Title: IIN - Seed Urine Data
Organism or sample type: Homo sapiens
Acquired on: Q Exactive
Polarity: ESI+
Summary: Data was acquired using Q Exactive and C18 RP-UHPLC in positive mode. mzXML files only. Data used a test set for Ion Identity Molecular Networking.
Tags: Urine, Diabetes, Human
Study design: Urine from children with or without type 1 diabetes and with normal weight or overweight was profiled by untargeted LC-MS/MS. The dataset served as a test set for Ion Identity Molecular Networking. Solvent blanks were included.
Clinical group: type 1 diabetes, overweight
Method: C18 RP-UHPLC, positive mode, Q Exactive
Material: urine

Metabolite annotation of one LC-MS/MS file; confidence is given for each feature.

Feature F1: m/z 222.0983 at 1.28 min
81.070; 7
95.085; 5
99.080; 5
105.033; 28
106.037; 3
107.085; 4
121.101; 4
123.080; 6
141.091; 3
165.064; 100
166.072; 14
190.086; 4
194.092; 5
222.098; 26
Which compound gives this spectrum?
The ion is C9H12N5O2+. Class: Pteridines and derivatives.
Annotated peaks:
81.070 = C6H9+
99.080 = C6H11O+
165.064 = C6H7N5O+•
166.072 = C6H8N5O+ (C3H4O lost)
222.098 = precursor

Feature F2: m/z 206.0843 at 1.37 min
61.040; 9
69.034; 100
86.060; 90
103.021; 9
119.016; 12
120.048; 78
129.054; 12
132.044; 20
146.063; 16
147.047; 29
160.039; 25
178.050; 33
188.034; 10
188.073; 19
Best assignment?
Ion C8H16NO3S+, likely [M+H]+ of C8H15NO3S; structure open.
Annotated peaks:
69.034 = C4H5O+
86.060 = C4H8NO+
103.021 = C4H7OS+
119.016 = C4H7O2S+ (C4H9NO lost)
120.048 = C4H10NOS+ (C4H6O2 lost)
129.054 = C6H9O3+ (C2H7NS lost)
146.063 = C6H12NOS+ (C2H4O2 lost)
147.047 = C6H11O2S+ (C2H5NO lost)

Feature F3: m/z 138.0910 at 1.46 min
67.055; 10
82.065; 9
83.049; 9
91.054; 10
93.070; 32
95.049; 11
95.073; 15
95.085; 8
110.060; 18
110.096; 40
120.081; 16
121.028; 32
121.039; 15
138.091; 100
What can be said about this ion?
The ion is C8H12NO+.
Annotated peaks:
67.055 = C5H7+ (C3H5NO lost)
82.065 = C5H8N+ (C3H4O lost)
83.049 = C5H7O+ (C3H5N lost)
91.054 = C7H7+ (CH5NO lost)
93.070 = C7H9+ (CH3NO lost)
95.049 = C6H7O+ (C2H5N lost)
95.085 = C7H11+ (HNCO lost)
110.060 = C6H8NO+ (C2H4 lost)
110.096 = C7H12N+ (CO lost)
120.081 = C8H10N+ (H2O lost)
138.091 = precursor

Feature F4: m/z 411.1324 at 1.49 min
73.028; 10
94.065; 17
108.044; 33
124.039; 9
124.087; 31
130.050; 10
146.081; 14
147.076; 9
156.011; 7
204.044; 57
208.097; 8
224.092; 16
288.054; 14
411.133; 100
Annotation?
Ion C17H23N4O6S+, likely [M+H]+ of C17H22N4O6S; structure open.
Structure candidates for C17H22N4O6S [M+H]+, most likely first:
Cc1cc(C)nc(NS(=O)(=O)c2ccc(NC3OCC(O)C(O)C3O)cc2)n1 (in silico), p=22%
not listed, p=78%
Annotated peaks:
73.028 = C3H5O2+
94.065 = C6H8N+
108.044 = C6H6NO+
124.039 = C6H6NO2+
124.087 = C6H10N3+
130.050 = C5H8NO3+
146.081 = C6H12NO3+
147.076 = C5H11N2O3+
156.011 = C6H6NO2S+
208.097 = C11H14NO3+
224.092 = C11H14NO4+
288.054 = C11H14NO6S+
411.133 = precursor

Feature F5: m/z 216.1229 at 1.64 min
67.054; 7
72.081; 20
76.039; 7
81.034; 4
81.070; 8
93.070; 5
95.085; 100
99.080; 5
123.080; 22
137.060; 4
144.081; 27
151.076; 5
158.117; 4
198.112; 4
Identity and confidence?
Ion C10H18NO4+, likely [M+H]+ of C10H17NO4; structure open. Class: Carboxylic acids and derivatives.
Annotated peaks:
67.054 = C5H7+
72.081 = C4H10N+
76.039 = C2H6NO2+
81.034 = C5H5O+
81.070 = C6H9+
93.070 = C7H9+
95.085 = C7H11+
99.080 = C6H11O+
123.080 = C8H11O+ (C2H7NO3 lost)
144.081 = C10H10N+ (H8O4 lost)
151.076 = C9H11O2+ (CH7NO2 lost)

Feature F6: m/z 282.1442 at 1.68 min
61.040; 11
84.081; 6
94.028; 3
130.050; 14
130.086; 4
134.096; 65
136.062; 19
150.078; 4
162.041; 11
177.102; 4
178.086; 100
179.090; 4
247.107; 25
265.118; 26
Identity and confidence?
Ion C13H20N3O4+, likely [M+NH4]+ of C13H16N2O4; structure open. Class: Carboxylic acids and derivatives.
Annotated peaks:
84.081 = C5H10N+
130.050 = C5H8NO3+
130.086 = C6H12NO2+
134.096 = C9H12N+
177.102 = C10H13N2O+
178.086 = C10H12NO2+
247.107 = C13H15N2O3+ (H2O + NH3 lost)
265.118 = C13H17N2O4+ (NH3 lost)

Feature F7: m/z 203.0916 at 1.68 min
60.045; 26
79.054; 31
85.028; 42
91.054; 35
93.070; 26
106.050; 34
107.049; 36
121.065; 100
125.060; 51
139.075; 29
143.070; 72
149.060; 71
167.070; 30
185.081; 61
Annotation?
The ion is C9H15O5+.
Annotated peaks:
79.054 = C6H7+
85.028 = C4H5O2+
91.054 = C7H7+
93.070 = C7H9+
107.049 = C7H7O+ (C2H8O4 lost)
121.065 = C8H9O+ (CH6O4 lost)
125.060 = C7H9O2+ (C2H6O3 lost)
139.075 = C8H11O2+ (CH2O2 + H2O lost)
143.070 = C7H11O3+ (C2H4O2 lost)
149.060 = C9H9O2+ (3 H2O lost)
167.070 = C9H11O3+ (2 H2O lost)
185.081 = C9H13O4+ (H2O lost)

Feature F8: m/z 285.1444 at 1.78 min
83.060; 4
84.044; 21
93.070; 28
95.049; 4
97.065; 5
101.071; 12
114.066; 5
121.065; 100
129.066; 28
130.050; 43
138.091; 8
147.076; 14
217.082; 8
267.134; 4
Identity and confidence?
Ion C13H21N2O5+, likely [M+H]+ of C13H20N2O5; structure open. Class: Carboxylic acids and derivatives.
Annotated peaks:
84.044 = C4H6NO+
93.070 = C7H9+
97.065 = C6H9O+
101.071 = C4H9N2O+
121.065 = C8H9O+
129.066 = C5H9N2O2+
130.050 = C5H8NO3+
138.091 = C8H12NO+
147.076 = C5H11N2O3+
217.082 = C8H13N2O5+ (C5H8 lost)

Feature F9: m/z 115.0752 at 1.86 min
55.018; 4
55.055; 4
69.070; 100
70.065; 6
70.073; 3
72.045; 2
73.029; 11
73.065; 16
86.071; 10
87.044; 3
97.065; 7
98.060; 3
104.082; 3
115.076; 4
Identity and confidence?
The ion is C6H11O2+. Class: Lactones.
Annotated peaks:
55.018 = C3H3O+ (C3H8O lost)
55.055 = C4H7+ (C2H4O2 lost)
69.070 = C5H9+ (CH2O2 lost)
73.029 = C3H5O2+ (C3H6 lost)
73.065 = C4H9O+ (C2H2O lost)
97.065 = C6H9O+ (H2O lost)
115.076 = precursor

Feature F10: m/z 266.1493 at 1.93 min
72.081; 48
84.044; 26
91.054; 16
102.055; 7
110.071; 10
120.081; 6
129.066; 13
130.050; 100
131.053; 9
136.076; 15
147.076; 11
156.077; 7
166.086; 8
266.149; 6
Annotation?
Tentative composition C13H20N3O3+.
Annotated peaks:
72.081 = C4H10N+
84.044 = C4H6NO+
91.054 = C7H7+
102.055 = C4H8NO2+
110.071 = C5H8N3+
120.081 = C8H10N+
129.066 = C5H9N2O2+
130.050 = C5H8NO3+
136.076 = C8H10NO+
147.076 = C5H11N2O3+
156.077 = C6H10N3O2+
166.086 = C9H12NO2+
266.149 = precursor

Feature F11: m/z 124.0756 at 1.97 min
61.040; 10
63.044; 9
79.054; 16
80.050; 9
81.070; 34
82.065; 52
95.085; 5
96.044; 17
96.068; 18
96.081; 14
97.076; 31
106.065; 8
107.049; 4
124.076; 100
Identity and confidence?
The ion is C7H10NO+.
Annotated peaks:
79.054 = C6H7+ (CH3NO lost)
80.050 = C5H6N+ (C2H4O lost)
81.070 = C6H9+ (HNCO lost)
82.065 = C5H8N+ (C2H2O lost)
96.044 = C5H6NO+ (C2H4 lost)
96.081 = C6H10N+ (CO lost)
106.065 = C7H8N+ (H2O lost)
107.049 = C7H7O+ (NH3 lost)
124.076 = precursor

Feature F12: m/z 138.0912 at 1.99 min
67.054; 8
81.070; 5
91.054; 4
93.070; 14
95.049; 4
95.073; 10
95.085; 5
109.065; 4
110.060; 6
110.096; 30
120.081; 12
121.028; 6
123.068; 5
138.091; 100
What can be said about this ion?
The ion is C8H12NO+. Possibly formed in the source.
Annotated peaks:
67.054 = C5H7+ (C3H5NO lost)
81.070 = C6H9+ (C2H3NO lost)
91.054 = C7H7+ (CH5NO lost)
93.070 = C7H9+ (CH3NO lost)
95.049 = C6H7O+ (C2H5N lost)
95.085 = C7H11+ (HNCO lost)
109.065 = C7H9O+ (CH3N lost)
110.060 = C6H8NO+ (C2H4 lost)
110.096 = C7H12N+ (CO lost)
120.081 = C8H10N+ (H2O lost)
123.068 = C7H9NO+•
138.091 = precursor

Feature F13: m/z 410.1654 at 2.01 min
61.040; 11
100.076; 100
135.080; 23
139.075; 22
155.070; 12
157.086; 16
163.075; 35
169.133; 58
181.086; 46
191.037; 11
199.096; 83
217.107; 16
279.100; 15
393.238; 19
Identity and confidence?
The ion is C16H28NO11+.
Annotated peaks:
135.080 = C9H11O+
139.075 = C8H11O2+
155.070 = C8H11O3+
157.086 = C8H13O3+
163.075 = C10H11O2+
181.086 = C10H13O3+
199.096 = C10H15O4+
217.107 = C10H17O5+

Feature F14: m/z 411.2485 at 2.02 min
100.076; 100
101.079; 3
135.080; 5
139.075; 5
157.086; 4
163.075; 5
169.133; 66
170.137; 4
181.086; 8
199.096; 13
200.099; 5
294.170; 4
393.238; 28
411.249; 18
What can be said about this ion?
Tentative composition C21H35N2O6+.
Annotated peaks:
100.076 = C5H10NO+
135.080 = C9H11O+
139.075 = C8H11O2+
163.075 = C10H11O2+
169.133 = C9H17N2O+
181.086 = C10H13O3+
199.096 = C10H15O4+
393.238 = C21H33N2O5+ (H2O lost)
411.249 = precursor

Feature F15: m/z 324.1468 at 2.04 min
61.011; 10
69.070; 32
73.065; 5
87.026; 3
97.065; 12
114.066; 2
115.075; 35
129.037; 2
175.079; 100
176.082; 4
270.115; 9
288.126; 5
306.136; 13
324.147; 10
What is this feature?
C13H26NO6S+ fits the precursor and fragments; [M+H]+ of C13H25NO6S. Structure not assigned.
Annotated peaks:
61.011 = C2H5S+
69.070 = C5H9+
73.065 = C4H9O+
97.065 = C6H9O+
115.075 = C6H11O2+
175.079 = C8H15O2S+
270.115 = C13H20NO3S+ (3 H2O lost)
288.126 = C13H22NO4S+ (2 H2O lost)
306.136 = C13H24NO5S+ (H2O lost)
324.147 = precursor

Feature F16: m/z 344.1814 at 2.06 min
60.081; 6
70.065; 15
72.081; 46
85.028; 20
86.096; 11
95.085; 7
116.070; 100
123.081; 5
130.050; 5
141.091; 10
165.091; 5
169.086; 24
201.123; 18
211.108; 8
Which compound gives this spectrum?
Ion C15H26N3O6+, likely [M+H]+ of C15H25N3O6; structure open. Class: Carboxylic acids and derivatives.
Annotated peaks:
60.081 = C3H10N+
70.065 = C4H8N+
72.081 = C4H10N+
85.028 = C4H5O2+
86.096 = C5H12N+
95.085 = C7H11+
116.070 = C5H10NO2+
123.081 = C8H11O+
130.050 = C5H8NO3+
141.091 = C8H13O2+
165.091 = C10H13O2+
169.086 = C9H13O3+
201.123 = C9H17N2O3+
211.108 = C10H15N2O3+

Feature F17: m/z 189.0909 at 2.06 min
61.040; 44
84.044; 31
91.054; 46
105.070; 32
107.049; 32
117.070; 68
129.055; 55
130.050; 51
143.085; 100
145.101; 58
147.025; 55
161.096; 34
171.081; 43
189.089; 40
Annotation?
The ion is C12H13O2+.
Annotated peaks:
91.054 = C7H7+ (C5H6O2 lost)
105.070 = C8H9+ (C4H4O2 lost)
107.049 = C7H7O+ (C5H6O lost)
117.070 = C9H9+ (C3H4O2 lost)
143.085 = C11H11+ (CH2O2 lost)
145.101 = C11H13+ (CO2 lost)
161.096 = C11H13O+ (CO lost)
171.081 = C12H11O+ (H2O lost)
189.089 = precursor

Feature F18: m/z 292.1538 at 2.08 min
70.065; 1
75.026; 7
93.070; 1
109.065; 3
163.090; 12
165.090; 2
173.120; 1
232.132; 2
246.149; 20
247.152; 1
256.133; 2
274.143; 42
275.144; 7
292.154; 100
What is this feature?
Ion C16H22NO4+, likely [M+H]+ of C16H21NO4; structure open.
Structure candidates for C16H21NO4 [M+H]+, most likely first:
O=C1CC2CC3C(=O)C4(O)N5CCCC13C4(C2)C(O)CC5, p=21%
O=C1C=C2C(O)(CCCN3CCC4=CCC(O)CC423)CO1, p=4%
not listed, p=75%
Annotated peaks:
109.065 = C7H9O+
165.090 = C10H13O2+
232.132 = C14H18NO2+ (C2H4O2 lost)
246.149 = C15H20NO2+ (CH2O2 lost)
256.133 = C16H18NO2+ (2 H2O lost)
274.143 = C16H20NO3+ (H2O lost)
292.154 = precursor

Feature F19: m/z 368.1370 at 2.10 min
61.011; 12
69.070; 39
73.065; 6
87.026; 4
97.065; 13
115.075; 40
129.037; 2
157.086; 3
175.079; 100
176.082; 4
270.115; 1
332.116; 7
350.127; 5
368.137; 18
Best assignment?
Ion C14H26NO8S+; neutral C14H25NO8S, RDBE 3; structure open.
Annotated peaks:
61.011 = C2H5S+
69.070 = C5H9+
73.065 = C4H9O+
87.026 = C4H7S+
97.065 = C6H9O+
115.075 = C6H11O2+
175.079 = C8H15O2S+
332.116 = C14H22NO6S+ (2 H2O lost)
350.127 = C14H24NO7S+ (H2O lost)
368.137 = precursor

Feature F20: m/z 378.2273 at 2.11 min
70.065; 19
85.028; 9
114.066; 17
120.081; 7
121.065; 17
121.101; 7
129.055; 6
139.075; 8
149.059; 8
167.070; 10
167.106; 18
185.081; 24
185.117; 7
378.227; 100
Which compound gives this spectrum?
Best formula C21H31NO5 as [M+H]+; not identified further.
Annotated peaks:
70.065 = C4H8N+
85.028 = C4H5O2+
120.081 = C8H10N+
121.065 = C8H9O+
121.101 = C9H13+
129.055 = C6H9O3+
139.075 = C8H11O2+
149.059 = C9H9O2+
167.070 = C9H11O3+
167.106 = C10H15O2+
185.081 = C9H13O4+
185.117 = C10H17O3+
378.227 = precursor

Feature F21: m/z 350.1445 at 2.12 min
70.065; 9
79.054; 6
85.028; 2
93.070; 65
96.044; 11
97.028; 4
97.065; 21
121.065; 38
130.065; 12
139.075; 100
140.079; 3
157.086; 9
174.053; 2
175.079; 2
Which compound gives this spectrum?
Tentative composition C14H24NO9+.
Annotated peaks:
79.054 = C6H7+
93.070 = C7H9+
97.065 = C6H9O+
121.065 = C8H9O+
139.075 = C8H11O2+
157.086 = C8H13O3+

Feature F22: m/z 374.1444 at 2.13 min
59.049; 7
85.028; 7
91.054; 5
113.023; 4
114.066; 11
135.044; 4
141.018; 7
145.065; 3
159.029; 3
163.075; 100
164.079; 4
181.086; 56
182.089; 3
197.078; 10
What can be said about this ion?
Ion C16H24NO9+, likely [M+NH4]+ of C16H20O9; structure open. Class: Organooxygen compounds.
Annotated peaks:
59.049 = C3H7O+
85.028 = C4H5O2+
91.054 = C7H7+
135.044 = C8H7O2+
141.018 = C6H5O4+
163.075 = C10H11O2+
181.086 = C10H13O3+

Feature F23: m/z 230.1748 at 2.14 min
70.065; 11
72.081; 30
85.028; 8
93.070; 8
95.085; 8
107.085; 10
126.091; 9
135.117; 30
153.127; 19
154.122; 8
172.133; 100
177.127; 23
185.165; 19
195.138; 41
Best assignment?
The ion is C12H24NO3+. Possibly formed in the source.
Annotated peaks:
85.028 = C4H5O2+
93.070 = C7H9+
95.085 = C7H11+
107.085 = C8H11+
135.117 = C10H15+ (C2H9NO3 lost)
153.127 = C10H17O+ (C2H7NO2 lost)
154.122 = C9H16NO+ (C3H8O2 lost)
172.133 = C9H18NO2+ (C3H6O lost)
177.127 = C12H17O+ (2 H2O + NH3 lost)
195.138 = C12H19O2+ (H2O + NH3 lost)

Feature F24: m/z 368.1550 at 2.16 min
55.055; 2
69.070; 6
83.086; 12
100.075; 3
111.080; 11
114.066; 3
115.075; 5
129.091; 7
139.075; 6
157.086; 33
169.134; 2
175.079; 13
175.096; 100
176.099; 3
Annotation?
Ion C14H26NO10+, likely [M+NH4]+ of C14H22O10; structure open.
Structure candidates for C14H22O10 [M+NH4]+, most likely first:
O=C(O)CCCCCCC(=O)OC1OC(C(=O)O)C(O)C(O)C1O (in silico), p=16%
not listed, p=84%
Annotated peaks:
69.070 = C5H9+
83.086 = C6H11+
111.080 = C7H11O+
115.075 = C6H11O2+
129.091 = C7H13O2+
139.075 = C8H11O2+
157.086 = C8H13O3+
175.096 = C8H15O4+

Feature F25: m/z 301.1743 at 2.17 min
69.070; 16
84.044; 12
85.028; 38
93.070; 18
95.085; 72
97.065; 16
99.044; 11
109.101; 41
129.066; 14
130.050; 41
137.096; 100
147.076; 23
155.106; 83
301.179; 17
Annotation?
Ion C14H25N2O5+, likely [M+H]+ of C14H24N2O5; structure open. Class: Carboxylic acids and derivatives.
Annotated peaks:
69.070 = C5H9+
84.044 = C4H6NO+
85.028 = C4H5O2+
93.070 = C7H9+
95.085 = C7H11+
97.065 = C6H9O+
99.044 = C5H7O2+
109.101 = C8H13+
129.066 = C5H9N2O2+
130.050 = C5H8NO3+
137.096 = C9H13O+
147.076 = C5H11N2O3+
155.106 = C9H15O2+
301.179 = precursor

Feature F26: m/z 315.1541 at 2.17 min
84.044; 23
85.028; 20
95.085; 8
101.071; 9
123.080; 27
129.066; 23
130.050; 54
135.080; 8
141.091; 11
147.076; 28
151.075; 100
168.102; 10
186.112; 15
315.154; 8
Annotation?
Ion C14H23N2O6+, likely [M+H]+ of C14H22N2O6; structure open. Class: Carboxylic acids and derivatives.
Annotated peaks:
84.044 = C4H6NO+
85.028 = C4H5O2+
95.085 = C7H11+
101.071 = C4H9N2O+
123.080 = C8H11O+
129.066 = C5H9N2O2+
130.050 = C5H8NO3+
135.080 = C9H11O+
141.091 = C8H13O2+
147.076 = C5H11N2O3+
151.075 = C9H11O2+
168.102 = C9H14NO2+
186.112 = C9H16NO3+
315.154 = precursor

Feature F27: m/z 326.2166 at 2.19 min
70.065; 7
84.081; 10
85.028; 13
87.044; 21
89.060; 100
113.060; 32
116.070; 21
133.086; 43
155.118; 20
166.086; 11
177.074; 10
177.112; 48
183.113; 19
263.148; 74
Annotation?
The ion is C14H32NO7+. Another ion of the same compound would help confirm this.
Annotated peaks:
70.065 = C4H8N+
84.081 = C5H10N+
85.028 = C4H5O2+
87.044 = C4H7O2+
89.060 = C4H9O2+
113.060 = C6H9O2+
116.070 = C5H10NO2+
133.086 = C6H13O3+
166.086 = C9H12NO2+
177.112 = C8H17O4+
263.148 = C12H23O6+ (C2H9NO lost)

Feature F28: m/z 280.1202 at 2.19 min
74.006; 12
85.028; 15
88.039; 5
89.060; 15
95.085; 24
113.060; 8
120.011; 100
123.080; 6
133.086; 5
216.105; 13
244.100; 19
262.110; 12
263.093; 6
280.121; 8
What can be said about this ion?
Ion C11H22NO5S+, likely [M+H]+ of C11H21NO5S; structure open. Class: Carboxylic acids and derivatives.
Structure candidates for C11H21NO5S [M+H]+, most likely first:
CCCCCC(O)C(SCC(N)C(=O)O)C(=O)O (in silico), p=15%
not listed, p=85%
Annotated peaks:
74.006 = C2H4NS+
85.028 = C4H5O2+
88.039 = C3H6NO2+
89.060 = C4H9O2+
95.085 = C7H11+
113.060 = C6H9O2+
120.011 = C3H6NO2S+
123.080 = C8H11O+
133.086 = C6H13O3+
216.105 = C10H18NO2S+ (CH2O2 + H2O lost)
244.100 = C11H18NO3S+ (2 H2O lost)
262.110 = C11H20NO4S+ (H2O lost)
263.093 = C11H19O5S+ (NH3 lost)
280.121 = precursor

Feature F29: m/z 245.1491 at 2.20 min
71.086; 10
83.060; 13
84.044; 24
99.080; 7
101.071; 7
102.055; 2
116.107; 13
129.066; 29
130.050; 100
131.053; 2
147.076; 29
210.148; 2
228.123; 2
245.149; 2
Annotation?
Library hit: CCCCCC(=O)NC(CCC(N)=O)C(=O)O; C11H20N2O4; [M+H]+.
Annotated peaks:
71.086 = C5H11+ from *CCCCC
83.060 = C4H7N2+
84.044 = C4H6NO+
99.080 = C6H11O+ from *C(=O)CCCCC
101.071 = C4H9N2O+
102.055 = C4H8NO2+
116.107 = C6H14NO+ from *NC(=O)CCCCC
129.066 = C5H9N2O2+
130.050 = C5H8NO3+ from *C(CCC(N)=O)C(=O)O
147.076 = C5H11N2O3+ from *NC(CCC(N)=O)C(=O)O
228.123 = C11H18NO4+ (NH3 lost)
245.149 = precursor

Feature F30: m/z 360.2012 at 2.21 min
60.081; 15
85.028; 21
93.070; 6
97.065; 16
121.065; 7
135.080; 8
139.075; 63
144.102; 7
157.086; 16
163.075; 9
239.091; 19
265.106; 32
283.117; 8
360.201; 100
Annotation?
Ion C17H30NO7+, likely [M+H]+ of C17H29NO7; structure open. Class: Fatty Acyls.
Annotated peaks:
60.081 = C3H10N+
85.028 = C4H5O2+
93.070 = C7H9+
97.065 = C6H9O+
121.065 = C8H9O+
135.080 = C9H11O+
139.075 = C8H11O2+
144.102 = C7H14NO2+
157.086 = C8H13O3+
163.075 = C10H11O2+
265.106 = C14H17O5+ (C3H13NO2 lost)
283.117 = C14H19O6+ (C3H11NO lost)
360.201 = precursor
